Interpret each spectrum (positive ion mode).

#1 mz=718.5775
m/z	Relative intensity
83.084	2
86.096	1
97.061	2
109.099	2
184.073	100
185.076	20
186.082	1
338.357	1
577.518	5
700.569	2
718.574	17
Level 3: PC O-32:1 | C40H80NO7P | [M+H]+. Retention time: 1.1 min.
Fragment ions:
184.073 C5H15NO4P+
577.518 C37H69O4+
718.574 precursor

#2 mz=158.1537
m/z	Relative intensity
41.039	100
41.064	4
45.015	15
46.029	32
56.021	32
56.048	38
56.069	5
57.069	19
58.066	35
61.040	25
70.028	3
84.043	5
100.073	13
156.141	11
Likely formula C9H19NO ([M+H]+, ion C9H20NO+). Retention time: 4.4 min.
Candidates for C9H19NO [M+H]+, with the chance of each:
2,2,6,6-Tetramethyl-4-piperidinol, CC1(C)CC(O)CC(C)(C)N1: 24%
1,2,2,6-tetramethylpiperidin-4-ol, CC1CC(O)CC(C)(C)N1C (in silico): 3%
something else: 73%
Fragment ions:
41.039 C3H5+
46.029 CH4NO+
56.048 C3H6N+
57.069 C4H9+
58.066 C3H8N+

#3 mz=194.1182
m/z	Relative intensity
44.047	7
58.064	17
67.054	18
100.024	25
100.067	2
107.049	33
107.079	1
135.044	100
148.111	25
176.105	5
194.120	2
Ion formula C11H16NO2+; adduct and structure open. Retention time: 11.2 min.
Fragment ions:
67.054 C5H7+
107.049 C7H7O+
135.044 C8H7O2+
148.111 C10H14N+

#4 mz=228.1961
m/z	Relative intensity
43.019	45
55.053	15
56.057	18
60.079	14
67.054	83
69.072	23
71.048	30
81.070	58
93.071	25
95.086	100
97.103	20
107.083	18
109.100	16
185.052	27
Ion formula C13H26NO2+; adduct and structure open. Retention time: 14.3 min.
Fragment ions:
43.019 C2H3O+
55.053 C4H7+
67.054 C5H7+
71.048 C4H7O+
81.070 C6H9+
95.086 C7H11+
109.100 C8H13+

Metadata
Species: Homo sapiens
Mass spectrometer: 6545 Q-TOF LC/MS
Dose: 2 uL injection
Title: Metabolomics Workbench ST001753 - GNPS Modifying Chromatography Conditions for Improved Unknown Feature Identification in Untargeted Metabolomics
